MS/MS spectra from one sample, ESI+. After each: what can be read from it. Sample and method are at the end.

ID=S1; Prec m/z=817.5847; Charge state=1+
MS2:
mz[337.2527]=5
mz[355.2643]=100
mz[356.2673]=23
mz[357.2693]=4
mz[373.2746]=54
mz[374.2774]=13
Composition C48H81O10+; not identified further. tR 7.1 min.
Peaks:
  337.2527: C24H33O+
  355.2643: C24H35O2+
  373.2746: C24H37O3+
Structure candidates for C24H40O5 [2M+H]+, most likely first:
  cholic acid, CC(CCC(=O)O)C1CCC2C3C(O)CC4CC(O)CCC4(C)C3CC(O)C12C, p=0.30
  something else, p=0.70

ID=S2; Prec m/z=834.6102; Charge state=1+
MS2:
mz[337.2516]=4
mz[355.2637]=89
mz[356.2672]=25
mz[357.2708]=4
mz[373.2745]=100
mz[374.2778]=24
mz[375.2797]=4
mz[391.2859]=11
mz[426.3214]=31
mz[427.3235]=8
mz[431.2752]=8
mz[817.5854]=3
Composition C48H84NO10+; not identified further. tR 7.1 min.
Peaks:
  337.2516: C24H33O+
  355.2637: C24H35O2+
  373.2745: C24H37O3+
  426.3214: C24H44NO5+

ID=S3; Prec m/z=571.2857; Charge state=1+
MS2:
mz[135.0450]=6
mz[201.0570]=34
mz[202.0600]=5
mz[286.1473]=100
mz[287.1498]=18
Composition C34H39N2O6+; not identified further. tR 7.7 min.
Peaks:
  135.0450: C8H7O2+

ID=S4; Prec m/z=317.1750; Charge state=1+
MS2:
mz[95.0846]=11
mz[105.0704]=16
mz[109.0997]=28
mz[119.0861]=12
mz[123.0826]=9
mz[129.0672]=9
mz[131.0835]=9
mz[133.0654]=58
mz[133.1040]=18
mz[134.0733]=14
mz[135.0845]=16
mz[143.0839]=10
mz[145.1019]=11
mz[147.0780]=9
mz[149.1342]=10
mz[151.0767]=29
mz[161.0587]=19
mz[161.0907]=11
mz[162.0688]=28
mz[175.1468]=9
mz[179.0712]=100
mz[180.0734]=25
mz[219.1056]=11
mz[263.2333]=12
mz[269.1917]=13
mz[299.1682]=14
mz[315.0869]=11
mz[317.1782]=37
Composition C19H25O4+; not identified further. tR 7.8 min.
Peaks:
  95.0846: C7H11+
  105.0704: C8H9+
  109.0997: C8H13+
  119.0861: C9H11+
  131.0835: C10H11+
  133.0654: C9H9O+
  143.0839: C11H11+
  145.1019: C11H13+
  151.0767: C9H11O2+
  161.0587: C10H9O2+
  175.1468: C13H19+
  179.0712: C10H11O3+

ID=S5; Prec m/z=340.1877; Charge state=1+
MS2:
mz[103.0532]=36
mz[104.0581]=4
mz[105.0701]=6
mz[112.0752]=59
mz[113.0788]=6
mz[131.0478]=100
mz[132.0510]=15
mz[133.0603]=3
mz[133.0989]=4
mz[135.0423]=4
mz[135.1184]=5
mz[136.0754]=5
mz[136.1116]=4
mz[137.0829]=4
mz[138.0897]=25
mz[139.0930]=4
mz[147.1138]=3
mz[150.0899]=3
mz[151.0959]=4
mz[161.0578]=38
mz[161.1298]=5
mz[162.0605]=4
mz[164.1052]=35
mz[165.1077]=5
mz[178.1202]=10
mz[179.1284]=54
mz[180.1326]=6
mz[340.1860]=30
Composition C21H26NO3+; not identified further. tR 9.3 min.
Peaks:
  103.0532: C8H7+
  105.0701: C8H9+
  112.0752: C6H10NO+
  131.0478: C9H7O+
  133.0989: C10H13+
  136.0754: C8H10NO+
  138.0897: C8H12NO+
  161.0578: C10H9O2+
  164.1052: C10H14NO+
  178.1202: C11H16NO+
  340.1860: precursor

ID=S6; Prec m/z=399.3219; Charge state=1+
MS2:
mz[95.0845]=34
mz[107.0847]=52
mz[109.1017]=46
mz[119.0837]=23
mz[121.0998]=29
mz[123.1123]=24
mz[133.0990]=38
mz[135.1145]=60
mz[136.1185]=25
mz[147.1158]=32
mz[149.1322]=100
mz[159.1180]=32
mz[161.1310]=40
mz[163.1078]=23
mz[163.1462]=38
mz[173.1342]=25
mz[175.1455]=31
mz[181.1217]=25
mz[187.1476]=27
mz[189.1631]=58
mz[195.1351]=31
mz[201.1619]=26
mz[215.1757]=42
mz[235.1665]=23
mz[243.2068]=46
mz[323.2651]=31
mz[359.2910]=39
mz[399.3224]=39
Composition C27H43O2+; not identified further. Likely class: Steroids and steroid derivatives. tR 10.1 min.
Peaks:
  95.0845: C7H11+
  107.0847: C8H11+
  109.1017: C8H13+
  119.0837: C9H11+
  121.0998: C9H13+
  133.0990: C10H13+
  147.1158: C11H15+
  149.1322: C11H17+
  159.1180: C12H15+
  161.1310: C12H17+
  163.1462: C12H19+
  181.1217: C11H17O2+
  187.1476: C14H19+
  189.1631: C14H21+
  195.1351: C12H19O2+
  201.1619: C15H21+
  235.1665: C15H23O2+
  359.2910: C24H39O2+ (loss of C3H4)
  399.3224: precursor

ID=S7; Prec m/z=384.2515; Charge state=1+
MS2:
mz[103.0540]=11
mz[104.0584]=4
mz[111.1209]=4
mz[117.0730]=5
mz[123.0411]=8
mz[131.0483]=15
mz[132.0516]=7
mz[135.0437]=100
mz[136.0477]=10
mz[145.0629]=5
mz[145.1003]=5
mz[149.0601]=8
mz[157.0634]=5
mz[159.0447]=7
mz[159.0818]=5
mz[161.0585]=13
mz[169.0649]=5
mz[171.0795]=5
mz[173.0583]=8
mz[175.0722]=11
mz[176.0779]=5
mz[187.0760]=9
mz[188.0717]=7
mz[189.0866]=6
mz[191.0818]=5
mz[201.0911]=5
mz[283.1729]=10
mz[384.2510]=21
Composition C24H34NO3+; not identified further. tR 11.0 min.
Peaks:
  103.0540: C8H7+
  131.0483: C9H7O+
  135.0437: C8H7O2+
  145.0629: C10H9O+
  145.1003: C11H13+
  149.0601: C9H9O2+
  157.0634: C11H9O+
  159.0447: C10H7O2+
  159.0818: C11H11O+
  161.0585: C10H9O2+
  169.0649: C12H9O+
  171.0795: C12H11O+
  173.0583: C11H9O2+
  187.0760: C12H11O2+
  188.0717: C11H10NO2+
  201.0911: C13H13O2+
  384.2510: precursor

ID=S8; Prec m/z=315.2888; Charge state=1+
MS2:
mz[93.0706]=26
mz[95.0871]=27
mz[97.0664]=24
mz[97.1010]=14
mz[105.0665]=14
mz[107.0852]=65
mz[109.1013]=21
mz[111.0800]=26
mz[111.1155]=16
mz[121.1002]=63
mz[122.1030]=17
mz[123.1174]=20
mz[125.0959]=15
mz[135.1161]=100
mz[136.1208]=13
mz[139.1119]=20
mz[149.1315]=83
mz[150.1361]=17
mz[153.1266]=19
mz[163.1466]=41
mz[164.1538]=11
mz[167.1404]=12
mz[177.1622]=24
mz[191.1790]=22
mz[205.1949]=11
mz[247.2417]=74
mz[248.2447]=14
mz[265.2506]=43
Likely formula C19H38O3 ([M+H]+, ion C19H39O3+). tR 12.0 min.
Peaks:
  93.0706: C7H9+
  95.0871: C7H11+
  97.0664: C6H9O+
  97.1010: C7H13+
  107.0852: C8H11+
  109.1013: C8H13+
  111.0800: C7H11O+
  111.1155: C8H15+
  121.1002: C9H13+
  123.1174: C9H15+
  125.0959: C8H13O+
  135.1161: C10H15+
  139.1119: C9H15O+
  149.1315: C11H17+
  153.1266: C10H17O+
  163.1466: C12H19+
  247.2417: C18H31+ (loss of CH8O3)
  265.2506: C18H33O+ (loss of CH6O2)

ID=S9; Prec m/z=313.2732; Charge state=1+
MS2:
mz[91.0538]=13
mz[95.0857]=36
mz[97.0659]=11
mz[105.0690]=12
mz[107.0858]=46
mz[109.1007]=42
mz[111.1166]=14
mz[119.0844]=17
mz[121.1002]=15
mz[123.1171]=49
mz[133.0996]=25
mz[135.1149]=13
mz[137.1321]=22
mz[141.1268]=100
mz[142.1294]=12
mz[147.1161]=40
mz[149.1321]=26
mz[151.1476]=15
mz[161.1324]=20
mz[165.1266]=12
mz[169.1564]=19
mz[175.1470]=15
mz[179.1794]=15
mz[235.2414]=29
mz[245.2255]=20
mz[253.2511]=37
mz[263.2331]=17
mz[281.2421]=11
Likely formula C19H36O3 ([M+H]+, ion C19H37O3+). tR 12.3 min.
Peaks:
  91.0538: C7H7+
  95.0857: C7H11+
  97.0659: C6H9O+
  105.0690: C8H9+
  107.0858: C8H11+
  109.1007: C8H13+
  111.1166: C8H15+
  119.0844: C9H11+
  121.1002: C9H13+
  123.1171: C9H15+
  133.0996: C10H13+
  135.1149: C10H15+
  137.1321: C10H17+
  141.1268: C9H17O+
  147.1161: C11H15+
  149.1321: C11H17+
  151.1476: C11H19+
  161.1324: C12H17+
  165.1266: C11H17O+
  169.1564: C11H21O+
  179.1794: C13H23+
  235.2414: C17H31+ (loss of C2H6O3)
  245.2255: C18H29+ (loss of CH8O3)
  253.2511: C17H33O+ (loss of C2H4O2)
  263.2331: C18H31O+ (loss of CH6O2)

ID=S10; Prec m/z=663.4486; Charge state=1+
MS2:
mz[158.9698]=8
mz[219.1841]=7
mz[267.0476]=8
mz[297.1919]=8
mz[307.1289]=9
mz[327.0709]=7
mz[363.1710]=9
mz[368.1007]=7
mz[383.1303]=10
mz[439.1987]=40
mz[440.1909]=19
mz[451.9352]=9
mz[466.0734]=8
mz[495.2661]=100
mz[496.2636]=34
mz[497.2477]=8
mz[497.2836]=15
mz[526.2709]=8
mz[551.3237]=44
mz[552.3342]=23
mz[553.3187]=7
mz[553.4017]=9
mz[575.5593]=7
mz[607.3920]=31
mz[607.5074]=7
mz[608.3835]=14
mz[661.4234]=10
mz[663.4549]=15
Composition C42H64O4P+; not identified further. tR 15.6 min.
Peaks:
  439.1987: C26H32O4P+
  495.2661: C30H40O4P+
  497.2836: C30H42O4P+
  551.3237: C34H48O4P+
  607.3920: C38H56O4P+ (loss of C4H8)
  663.4549: precursor
Structure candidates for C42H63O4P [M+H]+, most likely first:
  Tris(2,4-di-tert-butylphenyl)phosphate, CC(C)(C)c1ccc(OP(=O)(Oc2ccc(C(C)(C)C)cc2C(C)(C)C)Oc2ccc(C(C)(C)C)cc2C(C)(C)C)c(C(C)(C)C)c1, p=0.22
  tris(2,5-ditert-butylphenyl) phosphate, CC(C)(C)c1ccc(C(C)(C)C)c(OP(=O)(Oc2cc(C(C)(C)C)ccc2C(C)(C)C)Oc2cc(C(C)(C)C)ccc2C(C)(C)C)c1, p=0.03
  something else, p=0.75

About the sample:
Organism or sample type: Homo sapiens
Instrument: maXis
Study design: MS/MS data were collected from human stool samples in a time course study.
Material: stool
Method: maXis instrument, MS/MS
Study: Human Stool Study from Human Stool
